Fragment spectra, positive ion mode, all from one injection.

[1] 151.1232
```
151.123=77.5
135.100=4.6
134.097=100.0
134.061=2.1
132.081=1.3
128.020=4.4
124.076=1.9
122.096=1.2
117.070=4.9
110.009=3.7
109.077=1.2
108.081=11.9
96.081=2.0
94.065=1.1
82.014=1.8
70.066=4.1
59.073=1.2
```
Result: Ion formula C9H15N2+; adduct and structure open. Estimated probability 1.00. RT = 49 s.
Peak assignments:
  m/z 151.123 precursor
  m/z 134.097 C9H12N+ (NH3 lost)
  m/z 108.081 C7H10N+ (C2H5N lost)
  m/z 70.066 C4H8N+ (C5H7N lost)

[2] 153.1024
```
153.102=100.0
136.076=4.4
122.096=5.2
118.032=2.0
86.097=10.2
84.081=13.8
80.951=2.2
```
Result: Ion formula C8H13N2O+; adduct and structure open. Estimated probability 0.99. RT = 47 s.
Peak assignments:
  m/z 153.102 precursor
  m/z 136.076 C8H10NO+ (NH3 lost)
  m/z 86.097 C5H12N+ (C3HNO lost)
  m/z 84.081 C5H10N+ (C3H3NO lost)

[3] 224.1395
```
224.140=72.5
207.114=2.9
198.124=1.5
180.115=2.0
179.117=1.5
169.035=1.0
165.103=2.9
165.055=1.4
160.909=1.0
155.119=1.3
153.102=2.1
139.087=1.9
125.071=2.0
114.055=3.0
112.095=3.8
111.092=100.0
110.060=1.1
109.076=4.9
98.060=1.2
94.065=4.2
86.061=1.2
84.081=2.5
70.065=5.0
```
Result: Ion formula C11H18N3O2+; adduct and structure open. Estimated probability 0.95. RT = 43 s.
Peak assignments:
  m/z 224.140 precursor
  m/z 111.092 C6H11N2+
  m/z 109.076 C6H9N2+
  m/z 94.065 C6H8N+
  m/z 70.065 C4H8N+

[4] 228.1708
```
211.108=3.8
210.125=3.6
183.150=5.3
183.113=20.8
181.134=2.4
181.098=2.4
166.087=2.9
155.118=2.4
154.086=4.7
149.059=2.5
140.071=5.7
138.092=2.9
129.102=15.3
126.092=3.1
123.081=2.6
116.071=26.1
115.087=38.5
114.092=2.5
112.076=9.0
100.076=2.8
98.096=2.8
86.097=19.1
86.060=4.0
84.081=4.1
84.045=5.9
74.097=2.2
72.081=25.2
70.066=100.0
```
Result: Ion formula C11H22N3O2+; adduct and structure open. Estimated probability 0.97. RT = 46 s.
Peak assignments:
  m/z 183.150 C10H19N2O+ (CH3NO lost)
  m/z 183.113 C9H15N2O2+ (C2H7N lost)
  m/z 154.086 C8H12NO2+ (C3H10N2 lost)
  m/z 140.071 C7H10NO2+ (C4H12N2 lost)
  m/z 129.102 C6H13N2O+ (C5H9NO lost)
  m/z 116.071 C5H10NO2+
  m/z 115.087 C5H11N2O+
  m/z 112.076 C6H10NO+
  m/z 86.097 C5H12N+
  m/z 86.060 C4H8NO+
  m/z 84.081 C5H10N+
  m/z 84.045 C4H6NO+
  m/z 72.081 C4H10N+
  m/z 70.066 C4H8N+

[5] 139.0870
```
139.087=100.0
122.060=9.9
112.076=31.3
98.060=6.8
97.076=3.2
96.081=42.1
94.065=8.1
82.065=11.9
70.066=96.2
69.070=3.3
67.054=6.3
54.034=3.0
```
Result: Ion formula C7H11N2O+; adduct and structure open. Estimated probability 0.98. RT = 49 s.
Peak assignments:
  m/z 139.087 precursor
  m/z 122.060 C7H8NO+ (NH3 lost)
  m/z 112.076 C6H10NO+ (HCN lost)
  m/z 98.060 C5H8NO+ (C2H3N lost)
  m/z 96.081 C6H10N+ (HNCO lost)
  m/z 94.065 C6H8N+ (CH3NO lost)
  m/z 82.065 C5H8N+ (C2H3NO lost)
  m/z 70.066 C4H8N+ (C3H3NO lost)
  m/z 67.054 C5H7+ (C2H4N2O lost)

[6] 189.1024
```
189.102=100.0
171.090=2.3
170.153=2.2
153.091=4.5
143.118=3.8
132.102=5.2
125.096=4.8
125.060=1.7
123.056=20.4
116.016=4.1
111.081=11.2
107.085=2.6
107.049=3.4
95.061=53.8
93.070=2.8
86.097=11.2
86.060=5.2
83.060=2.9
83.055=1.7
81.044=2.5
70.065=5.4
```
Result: Tentative composition C11H13N2O+. Estimated probability 0.55. RT = 44 s.
Peak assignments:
  m/z 189.102 precursor
  m/z 123.056 C6H7N2O+ (C5H6 lost)
  m/z 111.081 C7H11O+ (C4H2N2 lost)
  m/z 107.085 C8H11+ (C3H2N2O lost)
  m/z 107.049 C7H7O+ (C4H6N2 lost)
  m/z 95.061 C5H7N2+ (C6H6O lost)
  m/z 93.070 C7H9+ (C4H4N2O lost)
  m/z 86.060 C4H8NO+
  m/z 83.060 C4H7N2+
  m/z 81.044 C4H5N2+
  m/z 70.065 C4H8N+

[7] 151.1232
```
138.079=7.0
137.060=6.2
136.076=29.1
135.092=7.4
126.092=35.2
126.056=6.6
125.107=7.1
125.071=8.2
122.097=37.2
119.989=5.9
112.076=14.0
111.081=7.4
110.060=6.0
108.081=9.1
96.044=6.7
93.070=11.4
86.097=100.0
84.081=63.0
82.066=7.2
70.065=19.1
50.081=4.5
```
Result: Ion formula C9H15N2+; adduct and structure open. Estimated probability 0.97. RT = 48 s.
Peak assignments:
  m/z 135.092 C8H11N2+ (CH4 lost)
  m/z 125.107 C7H13N2+ (C2H2 lost)
  m/z 122.097 C8H12N+ (CH3N lost)
  m/z 108.081 C7H10N+ (C2H5N lost)
  m/z 93.070 C7H9+ (C2H6N2 lost)
  m/z 86.097 C5H12N+ (C4H3N lost)
  m/z 84.081 C5H10N+ (C4H5N lost)
  m/z 82.066 C5H8N+ (C4H7N lost)
  m/z 70.065 C4H8N+ (C5H7N lost)

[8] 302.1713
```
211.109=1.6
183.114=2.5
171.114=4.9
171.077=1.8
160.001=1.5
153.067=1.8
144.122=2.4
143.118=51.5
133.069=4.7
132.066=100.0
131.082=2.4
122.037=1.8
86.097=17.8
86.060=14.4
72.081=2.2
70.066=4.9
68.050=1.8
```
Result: Likely formula C13H23N3O5 ([M+H]+, ion C13H24N3O5+). Estimated probability 0.99. RT = 43 s.
Peak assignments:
  m/z 171.114 C8H15N2O2+
  m/z 143.118 C7H15N2O+
  m/z 132.066 C5H10NO3+
  m/z 86.097 C5H12N+
  m/z 86.060 C4H8NO+
  m/z 70.066 C4H8N+
Possible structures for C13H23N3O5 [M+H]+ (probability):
  CC(C)CC(NC(=O)CN)C(=O)N1CC(O)CC1C(=O)O, p=27%
  CCC(C)C(NC(=O)CN)C(=O)N1CC(O)CC1C(=O)O (in silico), p=6%
  not listed, p=67%

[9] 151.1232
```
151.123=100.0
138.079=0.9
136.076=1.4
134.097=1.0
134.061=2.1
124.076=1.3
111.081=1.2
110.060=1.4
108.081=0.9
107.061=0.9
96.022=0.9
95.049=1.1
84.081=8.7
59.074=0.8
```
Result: Ion formula C9H15N2+; adduct and structure open. Estimated probability 0.99. RT = 45 s.
Peak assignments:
  m/z 151.123 precursor
  m/z 134.097 C9H12N+ (NH3 lost)
  m/z 108.081 C7H10N+ (C2H5N lost)
  m/z 107.061 C6H7N2+ (C3H8 lost)
  m/z 84.081 C5H10N+ (C4H5N lost)
Possible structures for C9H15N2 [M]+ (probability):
  trimethyl(pyridin-2-ylmethyl)azanium, C[N+](C)(C)Cc1ccccn1, p=14%
  not listed, p=86%

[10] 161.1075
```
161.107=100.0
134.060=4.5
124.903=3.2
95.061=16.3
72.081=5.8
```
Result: Likely formula C10H12N2 ([M+H]+, ion C10H13N2+). Estimated probability 0.91. RT = 42 s.
Peak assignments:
  m/z 161.107 precursor
  m/z 95.061 C5H7N2+ (C5H6 lost)
  m/z 72.081 C4H10N+ (C6H3N lost)

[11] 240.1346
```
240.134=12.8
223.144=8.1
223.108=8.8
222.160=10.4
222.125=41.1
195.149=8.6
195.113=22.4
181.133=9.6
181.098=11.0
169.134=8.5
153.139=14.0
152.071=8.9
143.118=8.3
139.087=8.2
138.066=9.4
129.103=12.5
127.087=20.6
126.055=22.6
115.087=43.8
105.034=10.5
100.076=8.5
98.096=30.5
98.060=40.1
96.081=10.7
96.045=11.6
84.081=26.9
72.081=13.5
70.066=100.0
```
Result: Ion formula C11H18N3O3+; adduct and structure open. Estimated probability 0.91. RT = 41 s.
Peak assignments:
  m/z 240.134 precursor
  m/z 223.108 C11H15N2O3+ (NH3 lost)
  m/z 222.125 C11H16N3O2+ (H2O lost)
  m/z 195.113 C10H15N2O2+ (CH3NO lost)
  m/z 181.133 C10H17N2O+ (CHNO2 lost)
  m/z 181.098 C9H13N2O2+ (C2H5NO lost)
  m/z 169.134 C9H17N2O+ (C2HNO2 lost)
  m/z 153.139 C9H17N2+ (C2HNO3 lost)
  m/z 152.071 C8H10NO2+ (C3H8N2O lost)
  m/z 143.118 C7H15N2O+ (C4H3NO2 lost)
  m/z 139.087 C7H11N2O+
  m/z 138.066 C6H8N3O+
  m/z 129.103 C6H13N2O+
  m/z 127.087 C6H11N2O+
  m/z 126.055 C6H8NO2+
  m/z 115.087 C5H11N2O+
  m/z 105.034 C7H5O+
  m/z 100.076 C5H10NO+
  m/z 98.096 C6H12N+
  m/z 98.060 C5H8NO+
  m/z 96.081 C6H10N+
  m/z 96.045 C5H6NO+
  m/z 84.081 C5H10N+
  m/z 72.081 C4H10N+
  m/z 70.066 C4H8N+

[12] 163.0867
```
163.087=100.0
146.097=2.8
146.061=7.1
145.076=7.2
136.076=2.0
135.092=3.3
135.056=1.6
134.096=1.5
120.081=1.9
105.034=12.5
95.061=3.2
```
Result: Ion formula C9H11N2O+; adduct and structure open. Estimated probability 0.99. RT = 44 s.
Peak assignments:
  m/z 163.087 precursor
  m/z 146.061 C9H8NO+ (NH3 lost)
  m/z 145.076 C9H9N2+ (H2O lost)
  m/z 136.076 C8H10NO+ (HCN lost)
  m/z 135.092 C8H11N2+ (CO lost)
  m/z 135.056 C7H7N2O+ (C2H4 lost)
  m/z 120.081 C8H10N+ (HNCO lost)
  m/z 105.034 C7H5O+ (C2H6N2 lost)
  m/z 95.061 C5H7N2+ (C4H4O lost)

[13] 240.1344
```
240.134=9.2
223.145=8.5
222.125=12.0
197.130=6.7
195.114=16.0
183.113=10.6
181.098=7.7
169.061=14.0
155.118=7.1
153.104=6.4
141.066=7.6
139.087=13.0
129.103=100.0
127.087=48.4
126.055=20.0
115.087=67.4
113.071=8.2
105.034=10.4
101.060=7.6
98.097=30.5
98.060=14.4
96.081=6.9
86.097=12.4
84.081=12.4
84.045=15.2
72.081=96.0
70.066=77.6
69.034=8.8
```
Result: Ion formula C11H18N3O3+; adduct and structure open. Estimated probability 0.98. RT = 47 s.
Peak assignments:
  m/z 240.134 precursor
  m/z 222.125 C11H16N3O2+ (H2O lost)
  m/z 197.130 C10H17N2O2+ (HNCO lost)
  m/z 195.114 C10H15N2O2+ (CH3NO lost)
  m/z 183.113 C9H15N2O2+ (C2H3NO lost)
  m/z 181.098 C9H13N2O2+ (C2H5NO lost)
  m/z 169.061 C7H9N2O3+ (C4H9N lost)
  m/z 155.118 C8H15N2O+ (C3H3NO2 lost)
  m/z 153.104 C8H13N2O+ (C3H5NO2 lost)
  m/z 141.066 C6H9N2O2+ (C5H9NO lost)
  m/z 139.087 C7H11N2O+
  m/z 129.103 C6H13N2O+
  m/z 127.087 C6H11N2O+
  m/z 126.055 C6H8NO2+
  m/z 115.087 C5H11N2O+
  m/z 113.071 C5H9N2O+
  m/z 105.034 C7H5O+
  m/z 101.060 C5H9O2+
  m/z 98.097 C6H12N+
  m/z 98.060 C5H8NO+
  m/z 96.081 C6H10N+
  m/z 86.097 C5H12N+
  m/z 84.081 C5H10N+
  m/z 84.045 C4H6NO+
  m/z 72.081 C4H10N+
  m/z 70.066 C4H8N+
  m/z 69.034 C4H5O+

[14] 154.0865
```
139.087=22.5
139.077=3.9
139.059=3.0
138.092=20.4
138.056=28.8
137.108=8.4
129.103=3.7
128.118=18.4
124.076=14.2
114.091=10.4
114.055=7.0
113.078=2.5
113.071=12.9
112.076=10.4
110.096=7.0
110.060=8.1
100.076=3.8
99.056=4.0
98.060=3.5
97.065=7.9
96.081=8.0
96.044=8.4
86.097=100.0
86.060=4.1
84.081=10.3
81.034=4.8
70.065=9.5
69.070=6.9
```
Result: Ion formula C8H12NO2+; adduct and structure open. Estimated probability 0.95. RT = 50 s.
Peak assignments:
  m/z 138.056 C7H8NO2+ (CH4 lost)
  m/z 124.076 C7H10NO+ (CH2O lost)
  m/z 114.055 C5H8NO2+ (C3H4 lost)
  m/z 112.076 C6H10NO+ (C2H2O lost)
  m/z 110.096 C7H12N+ (CO2 lost)
  m/z 110.060 C6H8NO+ (C2H4O lost)
  m/z 97.065 C6H9O+ (C2H3NO lost)
  m/z 96.081 C6H10N+ (C2H2O2 lost)
  m/z 96.044 C5H6NO+ (C3H6O lost)
  m/z 86.060 C4H8NO+ (C4H4O lost)
  m/z 84.081 C5H10N+ (C3H2O2 lost)
  m/z 81.034 C5H5O+ (C3H7NO lost)
  m/z 70.065 C4H8N+ (C4H4O2 lost)
  m/z 69.070 C5H9+ (C3H3NO2 lost)

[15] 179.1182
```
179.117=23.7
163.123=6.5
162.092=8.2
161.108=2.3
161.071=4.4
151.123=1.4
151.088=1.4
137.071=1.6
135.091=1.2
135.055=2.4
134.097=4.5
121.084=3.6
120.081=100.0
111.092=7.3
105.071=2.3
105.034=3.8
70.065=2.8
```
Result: Ion formula C10H15N2O+; adduct and structure open. May be an in-source fragment. Estimated probability 1.00. RT = 42 s.
Peak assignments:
  m/z 179.117 precursor
  m/z 162.092 C10H12NO+ (NH3 lost)
  m/z 134.097 C9H12N+ (CH3NO lost)
  m/z 120.081 C8H10N+ (C2H5NO lost)
  m/z 111.092 C6H11N2+ (C4H4O lost)

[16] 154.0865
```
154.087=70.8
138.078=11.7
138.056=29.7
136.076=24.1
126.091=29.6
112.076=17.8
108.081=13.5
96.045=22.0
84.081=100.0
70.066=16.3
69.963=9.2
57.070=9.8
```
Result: Ion formula C8H12NO2+; adduct and structure open. Estimated probability 1.00. RT = 46 s.
Peak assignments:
  m/z 154.087 precursor
  m/z 138.056 C7H8NO2+ (CH4 lost)
  m/z 136.076 C8H10NO+ (H2O lost)
  m/z 126.091 C7H12NO+ (CO lost)
  m/z 112.076 C6H10NO+ (C2H2O lost)
  m/z 108.081 C7H10N+ (CH2O2 lost)
  m/z 96.045 C5H6NO+ (C3H6O lost)
  m/z 84.081 C5H10N+ (C3H2O2 lost)
  m/z 70.066 C4H8N+ (C4H4O2 lost)
  m/z 57.070 C4H9+ (C4H3NO2 lost)

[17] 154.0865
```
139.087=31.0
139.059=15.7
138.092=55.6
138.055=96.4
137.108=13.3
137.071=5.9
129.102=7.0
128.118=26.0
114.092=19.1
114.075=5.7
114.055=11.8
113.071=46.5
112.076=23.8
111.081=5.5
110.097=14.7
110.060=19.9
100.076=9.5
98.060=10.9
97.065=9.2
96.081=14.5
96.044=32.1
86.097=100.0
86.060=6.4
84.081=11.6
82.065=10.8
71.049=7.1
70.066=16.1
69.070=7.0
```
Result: Ion formula C8H12NO2+; adduct and structure open. Estimated probability 0.95. RT = 49 s.
Peak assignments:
  m/z 138.055 C7H8NO2+ (CH4 lost)
  m/z 114.055 C5H8NO2+ (C3H4 lost)
  m/z 112.076 C6H10NO+ (C2H2O lost)
  m/z 111.081 C7H11O+ (HNCO lost)
  m/z 110.097 C7H12N+ (CO2 lost)
  m/z 110.060 C6H8NO+ (C2H4O lost)
  m/z 100.076 C5H10NO+ (C3H2O lost)
  m/z 98.060 C5H8NO+ (C3H4O lost)
  m/z 97.065 C6H9O+ (C2H3NO lost)
  m/z 96.081 C6H10N+ (C2H2O2 lost)
  m/z 96.044 C5H6NO+ (C3H6O lost)
  m/z 86.060 C4H8NO+ (C4H4O lost)
  m/z 84.081 C5H10N+ (C3H2O2 lost)
  m/z 82.065 C5H8N+ (C3H4O2 lost)
  m/z 71.049 C4H7O+ (C4H5NO lost)
  m/z 70.066 C4H8N+ (C4H4O2 lost)
  m/z 69.070 C5H9+ (C3H3NO2 lost)

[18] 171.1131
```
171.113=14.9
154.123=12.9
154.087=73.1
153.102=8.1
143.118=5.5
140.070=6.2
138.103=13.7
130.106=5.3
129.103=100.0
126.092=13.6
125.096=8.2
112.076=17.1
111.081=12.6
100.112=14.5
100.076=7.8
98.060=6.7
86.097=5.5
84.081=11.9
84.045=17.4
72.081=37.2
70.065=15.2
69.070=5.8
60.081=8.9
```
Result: Ion formula C8H15N2O2+; adduct and structure open. Estimated probability 1.00. RT = 42 s.
Peak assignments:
  m/z 171.113 precursor
  m/z 154.087 C8H12NO2+ (NH3 lost)
  m/z 153.102 C8H13N2O+ (H2O lost)
  m/z 143.118 C7H15N2O+ (CO lost)
  m/z 140.070 C7H10NO2+ (CH5N lost)
  m/z 129.103 C6H13N2O+ (C2H2O lost)
  m/z 126.092 C7H12NO+ (CH3NO lost)
  m/z 112.076 C6H10NO+ (C2H5NO lost)
  m/z 111.081 C7H11O+ (CH4N2O lost)
  m/z 100.112 C6H14N+ (C2HNO2 lost)
  m/z 100.076 C5H10NO+ (C3H5NO lost)
  m/z 98.060 C5H8NO+ (C3H7NO lost)
  m/z 86.097 C5H12N+ (C3H3NO2 lost)
  m/z 84.081 C5H10N+ (C3H5NO2 lost)
  m/z 84.045 C4H6NO+ (C4H9NO lost)
  m/z 72.081 C4H10N+ (C4H5NO2 lost)
  m/z 70.065 C4H8N+
  m/z 69.070 C5H9+
  m/z 60.081 C3H10N+

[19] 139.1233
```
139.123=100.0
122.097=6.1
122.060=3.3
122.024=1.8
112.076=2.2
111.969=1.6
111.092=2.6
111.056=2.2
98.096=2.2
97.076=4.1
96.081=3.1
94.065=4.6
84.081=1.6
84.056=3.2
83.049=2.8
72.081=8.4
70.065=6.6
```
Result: Ion formula C8H15N2+; adduct and structure open. Estimated probability 1.00. RT = 43 s.
Peak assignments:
  m/z 139.123 precursor
  m/z 122.097 C8H12N+ (NH3 lost)
  m/z 111.092 C6H11N2+ (C2H4 lost)
  m/z 98.096 C6H12N+ (C2H3N lost)
  m/z 97.076 C5H9N2+ (C3H6 lost)
  m/z 96.081 C6H10N+ (C2H5N lost)
  m/z 94.065 C6H8N+ (C2H7N lost)
  m/z 84.081 C5H10N+ (C3H5N lost)
  m/z 72.081 C4H10N+ (C4H5N lost)
  m/z 70.065 C4H8N+ (C4H7N lost)

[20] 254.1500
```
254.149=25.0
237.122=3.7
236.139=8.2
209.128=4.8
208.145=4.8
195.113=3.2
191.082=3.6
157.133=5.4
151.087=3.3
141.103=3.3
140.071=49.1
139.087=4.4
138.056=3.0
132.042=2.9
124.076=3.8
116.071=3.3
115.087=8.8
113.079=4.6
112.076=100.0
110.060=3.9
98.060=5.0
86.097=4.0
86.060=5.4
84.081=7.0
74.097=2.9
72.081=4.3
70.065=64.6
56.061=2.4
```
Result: Likely formula C12H19N3O3 ([M+H]+, ion C12H20N3O3+). Estimated probability 0.91. RT = 42 s.
Peak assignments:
  m/z 254.149 precursor
  m/z 236.139 C12H18N3O2+ (H2O lost)
  m/z 209.128 C11H17N2O2+ (CH3NO lost)
  m/z 208.145 C11H18N3O+ (CH2O2 lost)
  m/z 157.133 C8H17N2O+ (C4H3NO2 lost)
  m/z 140.071 C7H10NO2+
  m/z 139.087 C7H11N2O+
  m/z 115.087 C5H11N2O+
  m/z 112.076 C6H10NO+
  m/z 98.060 C5H8NO+
  m/z 86.097 C5H12N+
  m/z 86.060 C4H8NO+
  m/z 84.081 C5H10N+
  m/z 72.081 C4H10N+
  m/z 70.065 C4H8N+
Possible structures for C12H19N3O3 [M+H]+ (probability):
  CC(=O)N1CCCC1C(=O)N1CCCC1C(N)=O, p=49%
  CC=C(NC(=O)C1CCCN1C(C)=O)C(=O)NC, p=3%
  not listed, p=48%

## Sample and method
Organism or sample type: Homo sapiens
Acquired on: Q Exactive
Treatment: peroxymonosulfate bleaching
Method: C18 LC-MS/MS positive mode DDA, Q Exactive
Material: tooth crown (enamel and dentin)
Dataset: phase 3 300 human teeth samples
Keywords: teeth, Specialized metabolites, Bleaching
